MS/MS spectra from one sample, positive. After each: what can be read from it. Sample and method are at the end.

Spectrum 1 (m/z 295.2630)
> 113.0592   999 C6H9O2+
> 295.2649   476 precursor
> 95.0467   320
> 137.1299   208
> 114.0636   170
> 119.0820   154
> 136.1213   111
> 245.2400   97
> 85.0997   86
> 277.2522   84 C19H33O+
> 131.0843   82 C10H11+
> 174.1464   82
> 195.1407   82
> 111.0810   79
> 147.1096   77
> 151.1086   77
> 173.1364   77
> 101.0559   75
> 133.0993   72
> 177.1656   72
> 217.1971   72
> 91.0563   70
> 81.0312   66
> 83.0478   57
> 223.1519   57
> 85.0270   54
> 127.0731   54
> 293.2097   54
Best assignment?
Composition C19H35O2+; not identified further. Estimated probability 0.96. Retention 6.6 min.

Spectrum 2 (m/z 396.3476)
> 86.0960   999 C5H12N+
> 132.1009   823 C6H14NO2+
> 396.3511   139
> 350.3418   88
> 133.1040   78
> 95.0853   65 C7H11+
> 83.0830   60
> 265.2570   47
> 87.0986   45
> 378.3387   43
Annotation?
FA 18:1 amide of leucine, C24H45NO3, [M+H]+ (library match). Double-bond position and branching are not determined. Retention 6.9 min.

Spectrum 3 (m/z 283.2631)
> 247.2410   999 C18H31+
> 83.0849   949 C6H11+
> 265.2520   938 C18H33O+
> 163.1465   534
> 139.1105   519 C9H15O+
> 149.1317   519 C11H17+
> 135.1171   498 C10H15+
> 81.0685   486
> 167.1421   417 C11H19O+
> 97.0998   398 C7H13+
> 97.0627   371
> 121.1002   367 C9H13+
> 125.0955   344 C8H13O+
> 153.1252   344
> 111.0790   331 C7H11O+
> 93.0688   297 C7H9+
> 95.0846   296 C7H11+
> 283.2635   287 precursor
> 107.0834   284
> 85.0988   279
> 195.1728   258 C13H23O+
> 209.1874   254
> 129.0909   239 C7H13O2+
> 177.1635   233
> 248.2451   232
> 111.1164   215 C8H15+
> 109.0990   201
> 191.1774   190
Which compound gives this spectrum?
Composition C18H35O2+; not identified further. Estimated probability 1.00. Retention 6.9 min.

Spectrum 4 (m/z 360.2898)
> 360.2896   999 precursor
> 138.0544   401 C7H8NO2+
> 80.0487   46 C5H6N+
> 110.0600   39 C6H8NO+
> 139.0581   37
> 126.0544   31 C6H8NO2+
> 94.0644   24 C6H8N+
> 81.0700   24 C6H9+
> 95.0846   23 C7H11+
> 178.0858   20 C10H12NO2+
What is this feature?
Composition C23H38NO2+; not identified further. Estimated probability 0.99. Retention 6.9 min.

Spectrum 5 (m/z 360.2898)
> 360.2895   999 precursor
> 138.0543   414 C7H8NO2+
> 126.0547   57 C6H8NO2+
> 139.0590   42
> 81.0684   38
> 80.0493   37 C5H6N+
> 178.0836   32
> 152.0719   27
> 94.0642   25 C6H8N+
> 110.0570   24
> 314.2833   24 C22H36N+
> 109.1005   20 C8H13+
> 248.1593   20
> 140.0724   17
Annotation?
Composition C23H38NO2+; not identified further. Estimated probability 0.99. Retention 7.0 min.

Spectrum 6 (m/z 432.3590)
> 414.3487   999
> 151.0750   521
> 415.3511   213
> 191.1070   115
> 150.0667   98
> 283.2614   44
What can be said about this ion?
No annotation. Retention 7.1 min.

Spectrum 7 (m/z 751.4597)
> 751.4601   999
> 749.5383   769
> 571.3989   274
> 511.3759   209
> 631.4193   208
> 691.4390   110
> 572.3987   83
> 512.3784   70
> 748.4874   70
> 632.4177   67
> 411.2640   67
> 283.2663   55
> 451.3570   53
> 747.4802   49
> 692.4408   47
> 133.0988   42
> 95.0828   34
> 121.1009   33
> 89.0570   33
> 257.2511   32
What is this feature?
No confident match or formula. Retention 7.1 min.

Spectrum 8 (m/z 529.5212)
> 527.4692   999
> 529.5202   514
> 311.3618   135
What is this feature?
No annotation. Retention 7.2 min.

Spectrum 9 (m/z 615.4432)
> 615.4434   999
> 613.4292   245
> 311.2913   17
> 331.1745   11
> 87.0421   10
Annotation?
Unassigned. Retention 7.6 min.

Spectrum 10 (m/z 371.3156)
> 129.0537   999 C6H9O3+
> 147.0644   571 C6H11O4+
> 101.0589   250 C5H9O2+
> 111.0435   198 C6H7O2+
> 130.0574   67
> 83.0481   44
What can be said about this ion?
Level 2: Di(2-ethylhexyl) adipate | C22H42O4 | [M+H]+ | CCCCC(CC)COC(=O)CCCCC(=O)OCC(CC)CCCC. Retention 7.7 min.

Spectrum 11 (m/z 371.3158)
> 129.0539   999 C6H9O3+
> 147.0645   586 C6H11O4+
> 101.0589   301 C5H9O2+
> 111.0432   211 C6H7O2+
> 130.0570   65
> 83.0483   56
> 148.0679   44
What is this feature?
Level 2: Di(2-ethylhexyl) adipate | C22H42O4 | [M+H]+ | CCCCC(CC)COC(=O)CCCCC(=O)OCC(CC)CCCC. Retention 7.7 min.

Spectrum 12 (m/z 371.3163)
> 129.0541   999 C6H9O3+
> 147.0648   592 C6H11O4+
> 101.0590   276 C5H9O2+
> 111.0432   240 C6H7O2+
> 130.0575   62
> 83.0486   56
> 148.0683   52
> 113.1317   44
Identity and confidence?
[M+H]+ of C22H42O4. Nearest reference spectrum Di(2-ethylhexyl) adipate, CCCCC(CC)COC(=O)CCCCC(=O)OCC(CC)CCCC; the fit is partial, so an isomer is as likely. Retention 7.7 min.

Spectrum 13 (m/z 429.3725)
> 429.3727   999 precursor
> 165.0904   787 C10H13O2+
> 163.1105   207 C11H15O+
> 191.1055   159 C12H15O2+
> 205.1216   128 C13H17O2+
> 149.0942   122
> 166.0935   111
> 177.0902   102 C11H13O2+
> 137.0952   90 C9H13O+
> 219.1401   75
> 233.1530   57 C15H21O2+
> 401.3422   57
> 203.1080   56
> 121.1005   51 C9H13+
> 289.2138   40 C19H29O2+
> 163.0730   36
> 135.0802   35 C9H11O+
> 201.1255   35
> 177.1263   34 C12H17O+
> 119.0864   33
> 411.3638   32
Best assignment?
Composition C29H49O2+; not identified further. Estimated probability 0.99. Retention 8.6 min.

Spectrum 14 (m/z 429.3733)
> 429.3718   999 precursor
> 165.0907   900 C10H13O2+
> 149.0952   152 C10H13O+
> 177.0901   146 C11H13O2+
> 163.1112   144 C11H15O+
> 427.3574   98
> 411.3614   82 C29H47O+
> 191.1076   77
> 205.1218   74 C13H17O2+
> 150.1027   72
> 219.1381   71
> 189.0916   61
> 289.2193   58
> 111.1170   53 C8H15+
> 137.0960   53 C9H13O+
> 83.0846   47 C6H11+
> 173.0952   46 C12H13O+
> 179.1071   44
> 135.0780   43
> 233.1577   43
> 159.1154   42 C12H15+
> 79.0525   41
> 148.1115   40
> 187.1112   39 C13H15O+
> 85.0990   37
> 203.1420   37 C14H19O+
> 317.2533   37
What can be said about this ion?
Composition C29H49O2+; not identified further. Class: Prenol lipids. Estimated probability 0.96. Retention 8.6 min.

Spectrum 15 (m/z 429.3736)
> 429.3727   999 precursor
> 165.0904   977 C10H13O2+
> 205.1205   132 C13H17O2+
> 177.0895   122 C11H13O2+
> 163.1094   114
> 149.0961   103 C10H13O+
> 175.1120   90
> 166.0928   90
> 137.0949   86 C9H13O+
> 303.2306   75 C20H31O2+
> 95.0845   71 C7H11+
> 427.3925   68
> 219.1327   49
> 135.0815   45
> 191.1055   44 C12H15O2+
> 261.1831   43 C17H25O2+
Best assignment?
Composition C29H49O2+; not identified further. Estimated probability 0.99. Retention 8.7 min.
Candidates, with the chance of each: Cc1c(C)c2c(c(C)c1O)C=CC(C)(CCCC(C)CCCC(C)CCCC(C)C)O2 as [M+H]+ (0.12) | Tocopherylquinone, CC1=C(C)C(=O)C(CCC(C)(O)CCCC(C)CCCC(C)CCCC(C)C)=C(C)C1=O as [M+H-H2O]+ (0.09) | Cc1c(C)c2c(c(C)c1O)CCC(C)(CCCC(C)CCCC(C)CCCC(C)(C)O)O2 as [M+H-H2O]+ (0.04) | 13-hydroxy-alpha-tocopherol, Cc1c(C)c2c(c(C)c1O)CCC(C)(CCCC(C)CCCC(C)CCCC(C)CO)O2 as [M+H-H2O]+ (0.03) | other (0.72)

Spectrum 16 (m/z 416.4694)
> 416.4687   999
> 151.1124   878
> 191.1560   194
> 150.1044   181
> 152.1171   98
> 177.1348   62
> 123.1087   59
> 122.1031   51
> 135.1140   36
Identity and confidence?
Not annotated. Retention 9.0 min.

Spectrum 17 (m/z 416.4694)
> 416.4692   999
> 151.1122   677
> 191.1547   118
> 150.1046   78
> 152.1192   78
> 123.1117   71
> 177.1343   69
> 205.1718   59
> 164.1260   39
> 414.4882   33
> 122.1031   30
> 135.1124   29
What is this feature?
Unassigned. Retention 9.0 min.

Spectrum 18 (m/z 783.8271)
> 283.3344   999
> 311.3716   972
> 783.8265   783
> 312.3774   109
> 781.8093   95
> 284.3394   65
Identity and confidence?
Not annotated. Retention 9.1 min.

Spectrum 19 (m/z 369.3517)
> 369.3507   999 precursor
> 147.1163   542 C11H15+
> 161.1319   340 C12H17+
> 135.1167   273 C10H15+
> 109.0987   218
> 121.1002   199 C9H13+
> 229.1922   147
> 243.2130   147
> 119.0847   143 C9H11+
> 95.0854   142 C7H11+
> 193.1906   139
> 205.1933   137 C15H25+
> 150.1356   130
> 81.0682   127
> 163.1451   124
> 259.2462   116
> 247.2391   98
> 149.1330   97
> 165.1590   94
> 105.0696   83 C8H9+
> 221.2247   83 C16H29+
> 137.1316   78 C10H17+
> 159.1144   78
> 257.2178   78
> 179.1794   75 C13H23+
> 107.0836   73
> 175.1469   68 C13H19+
> 131.0853   62 C10H11+
Annotation?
Composition C27H45+; not identified further. May be an in-source fragment. Estimated probability 1.00. Retention 9.2 min.

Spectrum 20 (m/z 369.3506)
> 369.3504   999 precursor
> 161.1311   350 C12H17+
> 147.1165   325 C11H15+
> 175.1468   151 C13H19+
> 95.0849   132 C7H11+
> 135.1165   132 C10H15+
> 149.1302   115
> 215.1791   115 C16H23+
> 119.0839   103
> 133.0996   97 C10H13+
> 189.1627   93 C14H21+
> 81.0683   89
> 97.1016   87 C7H13+
> 205.1912   86
> 203.1762   81
> 83.0845   77 C6H11+
> 109.0990   74
> 111.1144   74
> 247.2393   74
> 123.1177   70
> 259.2396   68
> 201.1639   64
> 245.2247   63 C18H29+
> 107.0841   61 C8H11+
> 243.2049   55
> 219.2121   50
> 257.2326   48
> 159.1111   43
What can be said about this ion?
Composition C27H45+; not identified further. May be an in-source fragment. Estimated probability 1.00. Retention 9.2 min.

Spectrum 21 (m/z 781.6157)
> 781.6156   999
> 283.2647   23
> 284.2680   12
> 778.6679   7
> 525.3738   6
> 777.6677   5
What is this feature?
No annotation. Retention 9.3 min.

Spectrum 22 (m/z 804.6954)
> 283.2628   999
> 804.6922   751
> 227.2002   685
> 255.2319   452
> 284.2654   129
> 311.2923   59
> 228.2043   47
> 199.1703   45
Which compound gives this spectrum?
Unknown. Retention 9.3 min.

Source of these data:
Organism or sample type: Homo sapiens
Acquired on: maXis
Study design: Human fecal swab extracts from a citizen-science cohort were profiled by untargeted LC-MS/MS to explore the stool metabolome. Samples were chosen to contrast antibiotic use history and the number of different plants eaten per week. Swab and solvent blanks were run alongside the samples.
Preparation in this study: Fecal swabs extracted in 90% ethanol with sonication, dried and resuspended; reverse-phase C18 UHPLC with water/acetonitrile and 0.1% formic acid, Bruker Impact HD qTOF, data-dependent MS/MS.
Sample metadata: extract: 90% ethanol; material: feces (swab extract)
Study: AMG 500 09202016
Keywords: Fecal, American Gut, Vegetarian, Carnivore
Accession: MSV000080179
